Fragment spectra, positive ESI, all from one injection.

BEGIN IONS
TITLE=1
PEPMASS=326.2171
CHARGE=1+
75.0447 25 C3H7O2+
85.0290 17 C4H5O2+
87.0446 11 C4H7O2+
89.0602 32 C4H9O2+
101.0965 9 C6H13O+
107.0706 36 C4H11O3+
129.0547 7 C6H9O3+
163.1328 100 C8H19O3+
291.1223 6
309.1332 7
END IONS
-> Likely formula C14H28O7 ([M+NH4]+, ion C14H32NO7+). Class: Organooxygen compounds. It comes off at 5.0 min.
Candidates for C14H28O7 [M+NH4]+, with the chance of each: CCCCOCCOCCOC1OC(C)C(O)C(O)C1O (in silico) 0.14; CC(C)COCCOCCOC1OC(C)C(O)C(O)C1O 0.05; none of these 0.81

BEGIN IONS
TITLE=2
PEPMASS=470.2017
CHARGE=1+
139.0753 51 C8H11O2+
325.1438 33 C20H21O4+
343.1539 43 C20H23O5+
371.1489 55 C21H23O6+
389.1603 76 C21H25O7+
399.1403 51
407.1729 46 C21H27O8+
417.1533 93
435.1663 100 C22H27O9+
453.1782 42 C22H29O10+
END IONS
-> Likely formula C22H28O10 ([M+NH4]+, ion C22H32NO10+). It comes off at 5.1 min.

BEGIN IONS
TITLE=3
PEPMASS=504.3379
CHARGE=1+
81.0705 16 C6H9+
87.0447 18 C4H7O2+
89.0603 100 C4H9O2+
99.0809 36 C6H11O+
133.0861 83 C6H13O3+
143.1068 23 C8H15O2+
177.1123 14 C8H17O4+
187.1327 13 C10H19O3+
231.1589 7 C12H23O4+
487.3114 26 C22H47O11+
END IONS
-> Likely formula C22H46O11 ([M+NH4]+, ion C22H50NO11+). Class: Organooxygen compounds. It comes off at 5.1 min.

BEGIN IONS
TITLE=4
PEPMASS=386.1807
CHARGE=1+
259.1334 41 C16H19O3+
277.1437 29 C16H21O4+
287.1282 49 C17H19O4+
305.1385 77 C17H21O5+
315.1228 30 C18H19O5+
323.1489 50 C17H23O6+
333.1333 71 C18H21O6+
333.1699 25
351.1440 100 C18H23O7+
369.1546 52 C18H25O8+
END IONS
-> Likely formula C18H24O8 ([M+NH4]+, ion C18H28NO8+). It comes off at 5.1 min.

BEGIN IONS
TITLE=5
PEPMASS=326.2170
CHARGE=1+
75.0447 10 C3H7O2+
85.0290 8 C4H5O2+
87.0446 23 C4H7O2+
89.0602 32 C4H9O2+
101.0965 10 C6H13O+
107.0707 36 C4H11O3+
163.1329 100 C8H19O3+
245.1172 6
291.1229 9
309.1331 11
END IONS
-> Likely formula C14H28O7 ([M+NH4]+, ion C14H32NO7+). Class: Organooxygen compounds. It comes off at 5.1 min.
Candidates for C14H28O7 [M+NH4]+, with the chance of each: CCCCOCCOCCOC1OC(C)C(O)C(O)C1O (in silico) 0.14; CC(C)COCCOCCOC1OC(C)C(O)C(O)C1O 0.05; none of these 0.81

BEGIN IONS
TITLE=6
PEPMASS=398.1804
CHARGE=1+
271.1330 31 C17H19O3+
289.1436 27 C17H21O4+
299.1278 38 C18H19O4+
317.1383 68 C18H21O5+
335.1489 47 C18H23O6+
345.1330 58
345.1702 23
363.1437 100 C19H23O7+
363.1815 26
381.1536 68
END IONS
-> Likely formula C19H24O8 ([M+NH4]+, ion C19H28NO8+). It comes off at 5.1 min.

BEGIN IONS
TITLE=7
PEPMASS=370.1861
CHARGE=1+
87.0446 40 C4H7O2+
131.1066 49 C7H15O2+
207.1589 59 C10H23O4+
271.1333 41 C17H19O3+
289.1435 63 C17H21O4+
307.1546 43 C17H23O5+
317.1386 60 C18H21O5+
335.1121 52
335.1492 100 C18H23O6+
353.1596 59 C18H25O7+
END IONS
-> Likely formula C18H24O7 ([M+NH4]+, ion C18H28NO7+). It comes off at 5.1 min.

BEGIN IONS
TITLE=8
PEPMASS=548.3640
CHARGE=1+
81.0705 8 C6H9+
87.0446 14 C4H7O2+
89.0603 100 C4H9O2+
99.0809 28 C6H11O+
133.0860 73 C6H13O3+
143.1068 8 C8H15O2+
177.1122 16 C8H17O4+
195.1228 5 C8H19O5+
283.1756 5 C12H27O7+
531.3371 20
END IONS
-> Likely formula C24H50O12 ([M+NH4]+, ion C24H54NO12+). Class: Organooxygen compounds. It comes off at 5.2 min.

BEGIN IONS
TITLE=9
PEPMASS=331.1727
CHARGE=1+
95.0496 1 C6H7O+
107.0859 2 C8H11+
119.0858 1 C9H11+
143.0855 2 C11H11+
185.1148 19 C8H18NaO3+
225.1276 2
285.1489 2
313.1094 2
313.1454 2
331.1728 100 precursor
END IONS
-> Likely formula C14H28O7 ([M+Na]+, ion C14H28NaO7+). This ion alone may not settle the call. It comes off at 5.2 min.

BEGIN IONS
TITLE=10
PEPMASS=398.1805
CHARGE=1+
271.1332 27 C17H19O3+
289.1435 28 C17H21O4+
299.1279 37 C18H19O4+
317.1384 68 C18H21O5+
335.1486 46
345.1331 52
345.1705 37
363.1437 100 C19H23O7+
363.1814 29
381.1534 71
END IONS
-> Likely formula C19H24O8 ([M+NH4]+, ion C19H28NO8+). It comes off at 5.2 min.

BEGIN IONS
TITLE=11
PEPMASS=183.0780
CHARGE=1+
98.9845 100 H4O4P+
127.0154 34 C2H8O4P+
155.0465 10 C4H12O4P+
183.0781 2 precursor
END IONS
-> Best structure, with high confidence: Triethyl phosphate, CCOP(=O)(OCC)OCC (C6H15O4P, [M+H]+). Class: Organic phosphoric acids and derivatives. It comes off at 5.3 min.
Candidates for C6H15O4P [M+H]+, with the chance of each: Triethyl phosphate, CCOP(=O)(OCC)OCC 0.98; none of these 0.02

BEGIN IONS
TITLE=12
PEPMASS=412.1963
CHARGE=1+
271.1330 23 C17H19O3+
285.1489 37 C18H21O3+
313.1436 50 C19H21O4+
331.1542 66 C19H23O5+
341.1385 31 C20H21O5+
349.1655 34 C19H25O6+
359.1491 58 C20H23O6+
377.1208 28
377.1599 100 C20H25O7+
395.1737 59
END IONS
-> Likely formula C20H26O8 ([M+NH4]+, ion C20H30NO8+). It comes off at 5.3 min.

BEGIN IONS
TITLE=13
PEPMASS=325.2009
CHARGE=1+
107.0858 90 C8H11+
149.0961 94 C10H13O+
159.1168 81 C12H15+
179.1066 58 C11H15O2+
187.1117 66
205.1223 100 C13H17O2+
217.1587 75 C15H21O+
233.1170 75
245.1535 60 C16H21O2+
271.1697 53 C18H23O2+
END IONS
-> The ion is C18H29O5+. It comes off at 5.3 min.

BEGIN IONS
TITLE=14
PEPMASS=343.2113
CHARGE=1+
107.0859 65 C8H11+
139.0754 71 C8H11O2+
149.0962 77 C10H13O+
159.1169 64 C12H15+
179.1067 100 C11H15O2+
205.1223 89
217.1587 86 C15H21O+
233.1172 64
245.1535 68 C16H21O2+
289.1795 82
END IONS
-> The ion is C18H31O6+. It comes off at 5.3 min.

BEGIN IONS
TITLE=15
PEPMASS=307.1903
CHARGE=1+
107.0859 100 C8H11+
121.1014 47 C9H13+
131.0493 46 C9H7O+
149.0963 56 C10H13O+
159.1168 74 C12H15+
187.1120 74 C13H15O+
205.1224 71 C13H17O2+
215.1069 43
271.1695 54 C18H23O2+
289.1440 68
END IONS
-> The ion is C18H27O4+. It comes off at 5.4 min.

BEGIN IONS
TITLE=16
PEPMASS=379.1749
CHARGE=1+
233.0789 23
255.1382 20 C17H19O2+
269.1529 23
297.1487 24 C19H21O3+
315.1226 21
315.1593 38 C19H23O4+
343.1547 33 C20H23O5+
361.1274 27
361.1653 40 C20H25O6+
379.1747 100 precursor
END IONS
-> The ion is C20H27O7+. It comes off at 5.4 min.

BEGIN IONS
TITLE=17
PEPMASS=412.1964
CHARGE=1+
285.1490 35 C18H21O3+
303.1597 23 C18H23O4+
313.1438 42 C19H21O4+
331.1544 64 C19H23O5+
341.1384 28 C20H21O5+
349.1657 40 C19H25O6+
359.1493 56 C20H23O6+
377.1212 24
377.1602 100 C20H25O7+
395.1731 61
END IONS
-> Likely formula C20H26O8 ([M+NH4]+, ion C20H30NO8+). It comes off at 5.4 min.

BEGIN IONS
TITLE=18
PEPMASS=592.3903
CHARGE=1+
81.0705 10
87.0447 17 C4H7O2+
89.0603 100 C4H9O2+
99.0809 24
133.0861 74 C6H13O3+
143.1068 11
177.1124 16 C8H17O4+
187.1330 6
231.1594 5
575.3634 14
END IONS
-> Level 3: related to the [M+NH4]+ ion of dodecaethylene glycol, OCCOCCOCCOCCOCCOCCOCCOCCOCCOCCOCCOCCO, with +C2H4 (+28.0313 Da). (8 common, 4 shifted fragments) Ion C26H58NO13+, neutral C26H54O13. The link is tentative. It comes off at 5.4 min.

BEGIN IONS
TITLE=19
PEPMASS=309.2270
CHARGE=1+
99.0809 6 C6H11O+
101.0965 3
115.0757 6 C6H11O2+
117.0913 100 C6H13O2+
163.1326 4
175.1329 18 C9H19O3+
217.1223 4
245.1171 5
291.1231 4
309.2252 5 precursor
END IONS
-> Likely formula C15H32O6 ([M+H]+, ion C15H33O6+). Class: Organooxygen compounds. It comes off at 5.4 min.
Candidates for C15H32O6 [M+H]+, with the chance of each: PPG (5), CC(O)COC(C)COC(C)COC(C)COC(C)CO 0.19; OCCCOCCCOCCCOCCCOCCCO 0.10; CC(O)COCC(C)OC(C)COCC(C)OC(C)CO 0.08; CC(O)COC(C)COCC(C)OCC(C)OCC(C)O 0.05; CC(O)COCC(C)OCC(C)OCC(C)OCC(C)O (in silico) 0.03; none of these 0.55

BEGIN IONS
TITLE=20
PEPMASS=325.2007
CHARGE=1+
107.0859 85 C8H11+
121.1014 59 C9H13+
149.0962 100 C10H13O+
159.1169 68 C12H15+
179.1067 67 C11H15O2+
187.1118 53
205.1223 82 C13H17O2+
217.1587 93 C15H21O+
245.1537 62 C16H21O2+
289.1799 67 C18H25O3+
END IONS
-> The ion is C18H29O5+. It comes off at 5.4 min.

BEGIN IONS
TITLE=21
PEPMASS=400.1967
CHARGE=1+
273.1486 35 C17H21O3+
301.1434 57 C18H21O4+
319.1542 67 C18H23O5+
329.1387 33 C19H21O5+
337.1278 24
337.1649 35 C18H25O6+
347.1491 68 C19H23O6+
365.1215 25
365.1595 100 C19H25O7+
383.1738 38
END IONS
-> Likely formula C19H26O8 ([M+NH4]+, ion C19H30NO8+). It comes off at 5.5 min.

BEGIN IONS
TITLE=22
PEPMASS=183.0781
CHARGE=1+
93.0704 2
95.0496 2
95.0861 2
98.9846 100 H4O4P+
121.0650 4
123.0807 4
127.0156 33 C2H8O4P+
137.0961 1
155.0468 10 C4H12O4P+
183.0793 3 precursor
END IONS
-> Best structure, with high confidence: Triethyl phosphate, CCOP(=O)(OCC)OCC (C6H15O4P, [M+H]+). Class: Organic phosphoric acids and derivatives. It comes off at 5.5 min.
Candidates for C6H15O4P [M+H]+, with the chance of each: Triethyl phosphate, CCOP(=O)(OCC)OCC 0.98; none of these 0.02

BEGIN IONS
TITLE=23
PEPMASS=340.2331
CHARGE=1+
85.0290 37 C4H5O2+
87.0447 48 C4H7O2+
89.0603 42 C4H9O2+
101.0602 10 C5H9O2+
107.0707 36 C4H11O3+
111.0444 13 C6H7O2+
161.0811 11 C7H13O4+
163.1330 100 C8H19O3+
305.1382 16
323.1490 15
END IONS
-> Likely formula C15H30O7 ([M+NH4]+, ion C15H34NO7+). Class: Organooxygen compounds. It comes off at 5.5 min.

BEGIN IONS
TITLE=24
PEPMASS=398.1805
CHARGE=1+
271.1333 32 C17H19O3+
299.1283 35 C18H19O4+
317.1389 64 C18H21O5+
317.1753 27
335.1494 50 C18H23O6+
345.1333 46 C19H21O6+
345.1710 38
363.1440 100 C19H23O7+
363.1814 35
381.1524 63
END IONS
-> Likely formula C19H24O8 ([M+NH4]+, ion C19H28NO8+). It comes off at 5.5 min.

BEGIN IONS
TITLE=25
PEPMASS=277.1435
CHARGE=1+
131.0493 76 C9H7O+
147.0806 35 C10H11O+
161.0597 17 C10H9O2+
163.0754 41 C10H11O2+
175.0753 19 C11H11O2+
203.0704 18 C12H11O3+
217.1218 19
235.1328 32 C14H19O3+
259.1336 23 C16H19O3+
277.1436 100 precursor
END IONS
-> The ion is C16H21O4+. It comes off at 5.5 min.

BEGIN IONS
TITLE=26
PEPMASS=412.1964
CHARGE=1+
285.1488 33 C18H21O3+
303.1591 22 C18H23O4+
313.1436 47 C19H21O4+
317.1387 21 C18H21O5+
331.1541 74 C19H23O5+
349.1647 43 C19H25O6+
359.1490 70 C20H23O6+
377.1216 21
377.1598 100 C20H25O7+
395.1732 59
END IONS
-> Likely formula C20H26O8 ([M+NH4]+, ion C20H30NO8+). It comes off at 5.5 min.

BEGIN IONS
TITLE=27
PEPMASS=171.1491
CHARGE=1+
83.0861 15 C6H11+
89.0714 85 C3H9N2O+
171.1491 100 precursor
END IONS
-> Likely formula C9H18N2O ([M+H]+, ion C9H19N2O+). It comes off at 5.5 min.
Candidates for C9H18N2O [M+H]+, with the chance of each: 2-amino-N-cyclohexylpropanamide, CC(N)C(=O)NC1CCCCC1 0.08; 2-(methylamino)-N-(1-methylcyclopentyl)acetamide, CNCC(=O)NC1(C)CCCC1 0.04; 1-Cyclohexyl-3-ethylurea, CCNC(=O)NC1CCCCC1 0.04; none of these 0.84

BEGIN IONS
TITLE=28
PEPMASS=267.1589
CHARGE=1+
107.0859 22 C8H11+
119.0858 20 C9H11+
121.1014 50 C9H13+
165.0911 24 C10H13O2+
175.1482 24 C13H19+
203.1431 100 C14H19O+
221.1534 36 C14H21O2+
231.1379 47 C15H19O2+
249.1483 50
267.1584 30 precursor
END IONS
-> The ion is C15H23O4+. Class: Prenol lipids. It comes off at 5.5 min.

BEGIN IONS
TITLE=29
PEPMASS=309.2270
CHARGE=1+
87.0446 6 C4H7O2+
99.0809 7 C6H11O+
115.0757 8 C6H11O2+
117.0912 100 C6H13O2+
175.1330 19 C9H19O3+
217.1222 6
245.1171 8
263.1270 6
291.1229 7
291.1590 5
END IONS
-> Likely formula C15H32O6 ([M+H]+, ion C15H33O6+). It comes off at 5.5 min.

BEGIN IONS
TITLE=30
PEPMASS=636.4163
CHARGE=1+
81.0705 10 C6H9+
87.0447 18 C4H7O2+
89.0603 100 C4H9O2+
99.0809 23 C6H11O+
133.0861 77 C6H13O3+
143.1067 12 C8H15O2+
177.1121 17 C8H17O4+
187.1327 7 C10H19O3+
231.1594 5 C12H23O4+
619.3915 9 C28H59O14+
END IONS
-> Likely formula C28H58O14 ([M+NH4]+, ion C28H62NO14+). It comes off at 5.5 min.

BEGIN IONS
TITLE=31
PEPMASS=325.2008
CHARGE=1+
107.0859 62 C8H11+
121.1014 44 C9H13+
149.0961 59 C10H13O+
159.1168 47 C12H15+
179.1066 48 C11H15O2+
205.1223 100 C13H17O2+
217.1588 61 C15H21O+
233.1170 56
245.1536 46 C16H21O2+
289.1802 53 C18H25O3+
END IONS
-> The ion is C18H29O5+. It comes off at 5.5 min.

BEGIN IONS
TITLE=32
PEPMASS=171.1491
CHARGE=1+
83.0861 15 C6H11+
89.0714 84 C3H9N2O+
107.0859 1
125.0964 1
143.0855 1
156.0931 1
171.1491 100 precursor
END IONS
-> Likely formula C9H18N2O ([M+H]+, ion C9H19N2O+). It comes off at 5.6 min.
Candidates for C9H18N2O [M+H]+, with the chance of each: 2-amino-N-cyclohexylpropanamide, CC(N)C(=O)NC1CCCCC1 0.08; 2-(methylamino)-N-(1-methylcyclopentyl)acetamide, CNCC(=O)NC1(C)CCCC1 0.04; 1-Cyclohexyl-3-ethylurea, CCNC(=O)NC1CCCCC1 0.04; none of these 0.84

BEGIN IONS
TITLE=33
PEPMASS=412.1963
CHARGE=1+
285.1489 32 C18H21O3+
303.1593 31 C18H23O4+
313.1437 50 C19H21O4+
317.1388 22 C18H21O5+
331.1545 68 C19H23O5+
341.1387 23 C20H21O5+
349.1647 37 C19H25O6+
359.1494 63 C20H23O6+
377.1599 100 C20H25O7+
395.1714 62 C20H27O8+
END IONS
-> Likely formula C20H26O8 ([M+NH4]+, ion C20H30NO8+). It comes off at 5.6 min.

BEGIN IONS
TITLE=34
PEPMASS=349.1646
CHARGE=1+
89.0603 50 C4H9O2+
133.0860 31 C6H13O3+
229.1221 21 C15H17O2+
243.1381 23 C16H19O2+
257.1533 25
285.1487 36 C18H21O3+
303.1592 26 C18H23O4+
313.1434 27 C19H21O4+
331.1541 51 C19H23O5+
349.1640 100 precursor
END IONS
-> The ion is C19H25O6+. It comes off at 5.6 min.

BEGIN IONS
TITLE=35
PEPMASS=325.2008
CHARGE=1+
107.0859 41 C8H11+
149.0961 38 C10H13O+
159.1169 34 C12H15+
179.1066 33 C11H15O2+
187.1119 45
203.1432 42 C14H19O+
205.1223 100 C13H17O2+
217.1588 42 C15H21O+
233.1171 57
251.1274 47
END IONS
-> The ion is C18H29O5+. It comes off at 5.6 min.

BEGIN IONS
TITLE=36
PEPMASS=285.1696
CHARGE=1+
93.0704 45 C7H9+
119.0858 27 C9H11+
139.0754 100 C8H11O2+
165.0911 46 C10H13O2+
195.1380 71 C12H19O2+
203.1431 45 C14H19O+
221.1535 58 C14H21O2+
231.1379 27 C15H19O2+
249.1484 34 C15H21O3+
267.1593 27 C15H23O4+
END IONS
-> Likely formula C15H24O5 ([M+H]+, ion C15H25O5+). It comes off at 5.7 min.

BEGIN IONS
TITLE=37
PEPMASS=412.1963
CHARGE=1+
285.1487 29 C18H21O3+
303.1591 28 C18H23O4+
313.1436 41 C19H21O4+
317.1388 19 C18H21O5+
331.1543 68 C19H23O5+
349.1649 41 C19H25O6+
359.1491 59 C20H23O6+
377.1599 100 C20H25O7+
395.1713 57 C20H27O8+
412.1979 20 precursor
END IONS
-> Likely formula C20H26O8 ([M+NH4]+, ion C20H30NO8+). It comes off at 5.7 min.

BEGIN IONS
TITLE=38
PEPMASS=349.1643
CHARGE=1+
145.1014 18 C11H13+
157.1013 18 C12H13+
171.1163 19
257.1541 25 C17H21O2+
267.1382 17 C18H19O2+
285.1490 37 C18H21O3+
303.1595 21 C18H23O4+
313.1430 18
331.1544 39 C19H23O5+
349.1639 100 precursor
END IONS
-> The ion is C19H25O6+. It comes off at 5.7 min.

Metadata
Source given for the study: environmental samples
Instrument: Q Exactive
Preparation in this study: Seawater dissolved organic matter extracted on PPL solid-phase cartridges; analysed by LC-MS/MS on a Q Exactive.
Sample metadata: setting: coastal survey (SMART); extract: PPL solid phase extraction; material: seawater dissolved organic matter (PPL extract)
Title: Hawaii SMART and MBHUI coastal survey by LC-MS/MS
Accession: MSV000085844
